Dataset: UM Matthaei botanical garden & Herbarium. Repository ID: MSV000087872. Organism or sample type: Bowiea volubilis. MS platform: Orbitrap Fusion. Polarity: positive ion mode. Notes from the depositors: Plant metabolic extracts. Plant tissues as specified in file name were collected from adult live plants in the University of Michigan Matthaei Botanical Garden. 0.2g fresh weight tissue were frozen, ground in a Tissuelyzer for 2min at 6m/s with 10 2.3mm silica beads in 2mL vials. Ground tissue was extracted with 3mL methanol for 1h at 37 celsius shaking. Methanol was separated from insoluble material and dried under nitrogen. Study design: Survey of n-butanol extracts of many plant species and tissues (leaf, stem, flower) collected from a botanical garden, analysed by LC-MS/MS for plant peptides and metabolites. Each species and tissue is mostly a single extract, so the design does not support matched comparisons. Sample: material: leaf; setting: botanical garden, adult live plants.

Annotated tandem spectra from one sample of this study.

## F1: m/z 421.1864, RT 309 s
69.034 [3] 107.086 [11](C8H11+) 109.029 [5](C6H5O2+) 109.065 [2] 121.101 [5](C9H13+) 127.039 [14](C6H7O3+) 133.101 [100](C10H13+) 135.081 [5](C9H11O+) 137.096 [53](C9H13O+) 145.049 [2] 147.117 [3] 149.132 [12](C11H17+) 163.148 [3] 173.132 [9](C13H17+) 191.143 [75](C13H19O+) 213.039 [4] 231.049 [3]
Annotation: The ion is C22H29O8+.

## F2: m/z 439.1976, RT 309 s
69.034 [3] 85.029 [3] 95.050 [2] 107.049 [2] 107.086 [10](C8H11+) 109.029 [2] 109.102 [3] 121.101 [5](C9H13+) 127.039 [4] 133.101 [100](C10H13+) 135.080 [5](C9H11O+) 137.096 [48](C9H13O+) 147.117 [2] 149.096 [6](C10H13O+) 149.133 [12](C11H17+) 163.148 [3] 173.133 [9](C13H17+) 191.143 [62](C13H19O+)
Annotation: The ion is C22H31O9+.

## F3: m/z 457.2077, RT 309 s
105.019 [2] 107.086 [8](C8H11+) 109.065 [3] 109.102 [2] 121.102 [3] 127.040 [3] 133.101 [100](C10H13+) 135.081 [5](C9H11O+) 137.096 [50](C9H13O+) 147.117 [2] 149.133 [12](C11H17+) 163.149 [3] 173.133 [7](C13H17+) 191.143 [93](C13H19O+) 209.154 [7](C13H21O2+)
Annotation: The ion is C22H33O10+. Class: Fatty Acyls.

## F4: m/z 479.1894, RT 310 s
191.142 [1] 231.135 [7](C13H20NaO2+) 245.063 [3](C8H14NaO7+) 271.042 [4](C9H12NaO8+) 289.052 [12](C9H14NaO9+) 375.177 [3](C19H28NaO6+) 393.187 [9](C19H30NaO7+) 435.199 [48](C21H32NaO8+) 435.258 [2] 465.875 [1] 479.189 [100](C22H32NaO10+ (precursor))
Annotation: Ion C22H32NaO10+, likely [M+Na]+ of C22H32O10; structure open.
Candidates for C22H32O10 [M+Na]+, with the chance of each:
  CC1=CC(=O)CC(C)(C)C1C=CC(C)OC1OC(COC(=O)CC(=O)O)C(O)C(O)C1O (in silico) 0.16
  other 0.84

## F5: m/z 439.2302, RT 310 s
83.050 [1] 95.050 [1] 107.086 [5](C8H11+) 109.102 [2] 121.102 [3](C9H13+) 127.039 [3](C6H7O3+) 133.101 [57](C10H13+) 135.080 [2] 137.096 [27](C9H13O+) 149.096 [2](C10H13O+) 149.133 [4](C11H17+) 163.148 [3](C12H19+) 173.133 [4](C13H17+) 191.143 [43](C13H19O+) 335.183 [1] 439.231 [100](C21H36NaO8+ (precursor))
Annotation: Ion C21H36NaO8+, likely [M+Na]+ of C21H36O8; structure open.

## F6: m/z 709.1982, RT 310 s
103.040 [4] 147.044 [2] 206.264 [2] 234.880 [3] 248.892 [2] 265.917 [2] 271.059 [10](C15H11O5+) 295.060 [10](C17H11O5+) 313.070 [100](C17H13O6+) 337.071 [8](C19H13O6+) 397.093 [5](C21H17O8+) 415.104 [11](C21H19O9+) 445.111 [28](C22H21O10+) 541.133 [5](C27H25O12+) 559.144 [20](C27H27O13+) 577.157 [19](C27H29O14+) 709.194 [6](C32H37O18+ (precursor))
Annotation: Ion C32H37O18+, likely [M+H]+ of C32H36O18; structure open. Class: Flavonoids.

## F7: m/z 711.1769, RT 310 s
301.070 [100](C16H13O6+) 463.123 [60](C22H23O11+) 549.123 [21](C25H25O14+)
Annotation: Ion C31H35O19+, likely [M+H]+ of C31H34O19; structure open. Class: Flavonoids.
Candidates, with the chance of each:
  COc1cc(O)c2c(=O)c(OC3OC(COC(=O)CC(=O)O)C(O)C(O)C3O)c(-c3ccc(OC4OC(CO)C(O)C(O)C4O)cc3)oc2c1 as [M+H]+ 0.30
  Peonidin 3-(6'-malonylglucoside)-5-glucoside, COc1cc(-c2[o+]c3cc(O)cc(OC4OC(CO)C(O)C(O)C4O)c3cc2OC2OC(COC(=O)CC(=O)O)C(O)C(O)C2O)ccc1O as [M]+ 0.06
  COc1cc(O)c2c(=O)c(OC3OC(CO)C(O)C(O)C3O)c(-c3ccc(OC4OC(COC(=O)CC(=O)O)C(O)C(O)C4O)cc3)oc2c1 as [M+H]+ (in silico) 0.04
  other 0.60

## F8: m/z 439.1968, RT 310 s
107.086 [10](C8H11+) 133.101 [100](C10H13+) 137.096 [63](C9H13O+) 173.133 [10](C13H17+) 191.143 [68](C13H19O+) 227.914 [10] 286.323 [10]
Annotation: The ion is C22H31O9+.

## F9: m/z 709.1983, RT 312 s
85.029 [6](C4H5O2+) 103.040 [7](C4H7O3+) 206.985 [4] 271.061 [11](C15H11O5+) 295.059 [10](C17H11O5+) 313.071 [100](C17H13O6+) 335.963 [7] 337.072 [7](C19H13O6+) 379.083 [5](C21H15O7+) 397.091 [7](C21H17O8+) 415.104 [8](C21H19O9+) 445.113 [16](C22H21O10+) 497.144 [5](C26H25O10+) 559.145 [9](C27H27O13+) 577.156 [10](C27H29O14+)
Annotation: Ion C32H37O18+, likely [M+H]+ of C32H36O18; structure open. Class: Flavonoids.

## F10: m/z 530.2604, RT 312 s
60.980 [4] 64.045 [3] 75.040 [4] 147.044 [100](C9H7O2+) 151.112 [9](C10H15O+) 169.123 [13](C10H17O2+) 187.133 [23](C10H19O3+) 376.025 [4] 430.698 [5] 475.401 [4]
Annotation: Ion C25H40NO11+, likely [M+NH4]+ of C25H36O11; structure open.

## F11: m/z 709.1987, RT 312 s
82.868 [4] 98.933 [4] 105.931 [4] 127.039 [5](C6H7O3+) 268.161 [4] 271.059 [11](C15H11O5+) 295.061 [14](C17H11O5+) 313.070 [100](C17H13O6+) 333.069 [4] 335.945 [6] 335.990 [6] 337.069 [6] 379.080 [5](C21H15O7+) 397.090 [5](C21H17O8+) 445.112 [16](C22H21O10+) 559.142 [12] 577.156 [8](C27H29O14+)
Annotation: Ion C32H37O18+, likely [M+H]+ of C32H36O18; structure open. Class: Flavonoids.

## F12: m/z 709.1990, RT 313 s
67.057 [4] 85.030 [4] 103.040 [7](C4H7O3+) 127.039 [8](C6H7O3+) 175.837 [4] 271.060 [6](C15H11O5+) 295.061 [16](C17H11O5+) 313.071 [100](C17H13O6+) 375.796 [4] 379.081 [6](C21H15O7+) 407.340 [4] 415.102 [7](C21H19O9+) 445.113 [21](C22H21O10+) 559.146 [12](C27H27O13+) 577.146 [6]
Annotation: Ion C32H37O18+, likely [M+H]+ of C32H36O18; structure open. Class: Flavonoids.
